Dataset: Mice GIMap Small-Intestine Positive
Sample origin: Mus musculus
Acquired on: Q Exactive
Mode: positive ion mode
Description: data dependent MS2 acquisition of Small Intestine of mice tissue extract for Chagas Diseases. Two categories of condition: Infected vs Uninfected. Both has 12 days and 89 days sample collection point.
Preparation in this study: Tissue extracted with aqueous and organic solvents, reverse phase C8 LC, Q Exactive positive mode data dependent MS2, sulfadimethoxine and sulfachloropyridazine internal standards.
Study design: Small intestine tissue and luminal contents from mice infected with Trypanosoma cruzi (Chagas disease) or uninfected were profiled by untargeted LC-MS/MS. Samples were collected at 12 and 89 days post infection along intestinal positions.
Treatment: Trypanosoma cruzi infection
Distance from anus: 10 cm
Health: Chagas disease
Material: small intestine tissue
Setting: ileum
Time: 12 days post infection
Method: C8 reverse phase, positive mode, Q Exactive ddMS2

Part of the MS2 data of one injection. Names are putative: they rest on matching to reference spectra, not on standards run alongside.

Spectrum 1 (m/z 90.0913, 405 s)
56.9651 : 42; 70.0126 : 4; 70.0651 : 8; 72.0808 : 100 [C4H10N+]; 79.0179 : 4; 90.0913 : 44 [C4H12NO+ precursor]
Result: C4H12NO+; most likely C4H11NO as [M+H]+. No structure assigned. Class: Organonitrogen compounds.
Possible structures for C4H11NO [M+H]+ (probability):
Dimethylethanolamine, CN(C)CCO, p=0.50
something else, p=0.50

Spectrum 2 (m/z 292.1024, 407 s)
60.0447 : 25 [C2H6NO+]; 84.0444 : 17 [C4H6NO+]; 108.0442 : 9 [C6H6NO+]; 112.0392 : 20 [C5H6NO2+]; 121.0283 : 100 [C7H5O2+]; 123.0439 : 21 [C7H7O2+]; 124.0393 : 9 [C6H6NO2+]; 126.0548 : 9 [C6H8NO2+]; 150.0555 : 10 [C8H8NO2+]; 151.0389 : 20 [C8H7O3+]; 166.0504 : 9 [C8H8NO3+]; 167.0338 : 41 [C8H7O4+]; 170.9136 : 22; 179.0337 : 17 [C9H7O4+]; 196.0603 : 11 [C9H10NO4+]; 197.0443 : 20 [C9H9O5+]; 214.0706 : 10 [C9H12NO5+]; 232.0813 : 10 [C9H14NO6+]; 250.8809 : 11; 268.8909 : 24; 274.0922 : 56 [C11H16NO7+]; 292.1004 : 36 [C11H18NO8+ precursor]
Result: Composition C11H18NO8+; not identified further. Class: Organooxygen compounds.

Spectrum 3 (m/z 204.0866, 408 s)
60.0447 : 85 [C2H6NO+]; 69.0336 : 6 [C4H5O+]; 72.9372 : 5; 84.0444 : 100 [C4H6NO+]; 85.0287 : 9 [C4H5O2+]; 86.0964 : 12 [C5H12N+]; 91.0543 : 14 [C7H7+]; 96.0445 : 23 [C5H6NO+]; 97.0284 : 12 [C5H5O2+]; 98.0599 : 20 [C5H8NO+]; 105.0697 : 12; 113.9634 : 17; 126.0549 : 84 [C6H8NO2+]; 134.0601 : 6; 138.0549 : 64 [C7H8NO2+]; 144.0657 : 40 [C6H10NO3+]; 145.0079 : 19; 162.0550 : 5; 163.0178 : 20; 168.0653 : 14 [C8H10NO3+]; 186.0761 : 13 [C8H12NO4+]; 204.0858 : 18 [C8H14NO5+ precursor]
Result: Composition C8H14NO5+; not identified further. Class: Organooxygen compounds.

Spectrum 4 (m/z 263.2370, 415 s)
55.0545 : 18 [C4H7+]; 57.0702 : 19 [C4H9+]; 67.0543 : 54 [C5H7+]; 69.0699 : 20 [C5H9+]; 79.0542 : 29 [C6H7+]; 81.0699 : 86 [C6H9+]; 83.0855 : 16 [C6H11+]; 91.0541 : 22 [C7H7+]; 93.0698 : 31 [C7H9+]; 95.0855 : 75 [C7H11+]; 105.0699 : 23 [C8H9+]; 107.0853 : 21 [C8H11+]; 109.1011 : 35 [C8H13+]; 119.0857 : 24 [C9H11+]; 121.1013 : 26 [C9H13+]; 123.1168 : 15 [C9H15+]; 133.1012 : 22 [C10H13+]; 135.1168 : 13 [C10H15+]; 147.1169 : 20 [C11H15+]; 161.1324 : 14 [C12H17+]; 245.2263 : 61 [C18H29+]; 263.2368 : 100 [C18H31O+ precursor]
Result: Composition C18H31O+; not identified further. Class: Fatty Acyls.

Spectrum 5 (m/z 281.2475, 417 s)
55.0546 : 69 [C4H7+]; 57.0702 : 36 [C4H9+]; 67.0543 : 47 [C5H7+]; 69.0700 : 100 [C5H9+]; 81.0699 : 77 [C6H9+]; 83.0856 : 78 [C6H11+]; 91.0541 : 29 [C7H7+]; 93.0697 : 32 [C7H9+]; 95.0855 : 84 [C7H11+]; 97.1012 : 65 [C7H13+]; 105.0699 : 19 [C8H9+]; 109.1013 : 46 [C8H13+]; 111.1167 : 29 [C8H15+]; 119.0855 : 28 [C9H11+]; 121.1010 : 22 [C9H13+]; 123.1166 : 24 [C9H15+]; 133.1012 : 30 [C10H13+]; 147.1171 : 24 [C11H15+]; 161.1325 : 21; 234.9997 : 32; 245.2264 : 47 [C18H29+]; 263.2361 : 48 [C18H31O+]
Result: Composition C18H33O2+; not identified further. Class: Fatty Acyls.

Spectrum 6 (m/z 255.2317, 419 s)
55.0546 : 61 [C4H7+]; 57.0702 : 82 [C4H9+]; 67.0545 : 45 [C5H7+]; 69.0700 : 100 [C5H9+]; 71.0856 : 51 [C5H11+]; 79.0541 : 29 [C6H7+]; 81.0699 : 67 [C6H9+]; 83.0855 : 61 [C6H11+]; 93.0699 : 54 [C7H9+]; 95.0856 : 60 [C7H11+]; 97.0649 : 19 [C6H9O+]; 97.1012 : 41 [C7H13+]; 107.0856 : 45 [C8H11+]; 109.1012 : 27 [C8H13+]; 117.9589 : 30; 121.1006 : 34 [C9H13+]; 130.1593 : 24; 135.1171 : 32 [C10H15+]; 145.1013 : 20; 149.1325 : 34; 219.2108 : 46 [C16H27+]; 237.2213 : 24 [C16H29O+]
Result: Composition C16H31O2+; not identified further. Class: Fatty Acyls.

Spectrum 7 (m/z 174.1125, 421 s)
56.0497 : 8 [C3H6N+]; 72.0809 : 15 [C4H10N+]; 84.0446 : 10 [C4H6NO+]; 86.0598 : 9 [C4H8NO+]; 86.0964 : 100 [C5H12N+]; 89.0418 : 8; 90.9033 : 19; 91.0542 : 8 [C7H7+]; 110.0964 : 8 [C7H12N+]; 113.9637 : 12; 118.0654 : 11; 128.0703 : 14 [C6H10NO2+]; 128.1069 : 55 [C7H14NO+]; 128.1433 : 12; 132.0805 : 9; 132.1018 : 21 [C6H14NO2+]; 132.9318 : 13; 133.0076 : 24; 146.0601 : 43; 156.0653 : 8; 159.0676 : 16; 174.1130 : 9 [C8H16NO3+ precursor]
Result: C8H16NO3+; most likely C8H15NO3 as [M+H]+. No structure assigned. Class: Carboxylic acids and derivatives.
Possible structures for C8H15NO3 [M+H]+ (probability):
N-acetyl-l-leucine, CC(=O)NC(CC(C)C)C(=O)O, p=0.42
N-Acetyl-allo-isoleucine, CCC(C)C(NC(C)=O)C(=O)O, p=0.25
N-acetyl-d-norleucine, CCCCC(NC(C)=O)C(=O)O, p=0.05
something else, p=0.28

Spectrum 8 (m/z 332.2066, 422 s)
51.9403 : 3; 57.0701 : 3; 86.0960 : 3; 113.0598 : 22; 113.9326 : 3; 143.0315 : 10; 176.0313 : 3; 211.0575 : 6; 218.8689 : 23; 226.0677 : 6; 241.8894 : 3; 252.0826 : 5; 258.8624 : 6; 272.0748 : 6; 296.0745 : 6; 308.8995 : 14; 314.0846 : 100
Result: No confident match or formula.

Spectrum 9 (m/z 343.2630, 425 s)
57.0704 : 10 [C4H9+]; 67.0544 : 32 [C5H7+]; 79.0541 : 31 [C6H7+]; 81.0698 : 35 [C6H9+]; 91.0541 : 12 [C7H7+]; 93.0699 : 27 [C7H9+]; 95.0854 : 32 [C7H11+]; 105.0698 : 28 [C8H9+]; 107.0853 : 29 [C8H11+]; 109.1013 : 12 [C8H13+]; 119.0854 : 12 [C9H11+]; 121.1008 : 25 [C9H13+]; 131.0854 : 30 [C10H11+]; 133.1013 : 13 [C10H13+]; 143.0858 : 10 [C11H11+]; 145.1007 : 26 [C11H13+]; 147.1171 : 8 [C11H15+]; 161.1326 : 23 [C12H17+]; 187.1481 : 9 [C14H19+]; 293.2257 : 8 [C22H29+]; 311.2373 : 9 [C22H31O+]; 343.2635 : 100 [C23H35O2+ precursor]
Result: Formula only (level 4): ion C23H35O2+; adduct uncertain.

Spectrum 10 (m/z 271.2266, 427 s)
55.0546 : 48 [C4H7+]; 57.0702 : 100 [C4H9+]; 67.0543 : 47 [C5H7+]; 69.0700 : 76 [C5H9+]; 71.0491 : 22 [C4H7O+]; 71.0857 : 38 [C5H11+]; 81.0699 : 91 [C6H9+]; 83.0855 : 45 [C6H11+]; 95.0856 : 95 [C7H11+]; 97.1011 : 32 [C7H13+]; 103.0751 : 24 [C5H11O2+]; 105.0699 : 22 [C8H9+]; 107.0853 : 25 [C8H11+]; 109.1012 : 52 [C8H13+]; 121.1014 : 21 [C9H13+]; 123.1167 : 33 [C9H15+]; 133.1011 : 29 [C10H13+]; 155.9745 : 38; 201.9795 : 25; 217.1951 : 34 [C16H25+]; 229.9742 : 39; 253.1947 : 34
Result: Composition C16H31O3+; not identified further.

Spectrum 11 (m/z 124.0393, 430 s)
53.0389 : 1 [C4H5+]; 56.9651 : 1; 68.0496 : 1 [C4H6N+]; 78.0339 : 2 [C5H4N+]; 80.0495 : 12 [C5H6N+]; 81.0529 : 3; 96.0444 : 19 [C5H6NO+]; 96.0807 : 1; 97.0477 : 1; 112.0392 : 1; 124.0393 : 100 [C6H6NO2+ precursor]
Result: Putatively nicotinic acid (C6H5NO2, [M+H]+): O=C(O)c1cccnc1 Ambiguous: Isonicotinic acid (O=C(O)c1ccncc1) fits too. Class: Organoheterocyclic compounds > Pyridines and derivatives.

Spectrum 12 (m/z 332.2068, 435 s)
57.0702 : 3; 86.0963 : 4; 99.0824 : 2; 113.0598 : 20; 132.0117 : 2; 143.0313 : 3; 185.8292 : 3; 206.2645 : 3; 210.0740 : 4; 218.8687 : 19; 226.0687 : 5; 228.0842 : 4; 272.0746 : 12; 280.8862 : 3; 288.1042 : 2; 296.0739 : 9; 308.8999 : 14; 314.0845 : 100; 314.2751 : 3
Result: No annotation.
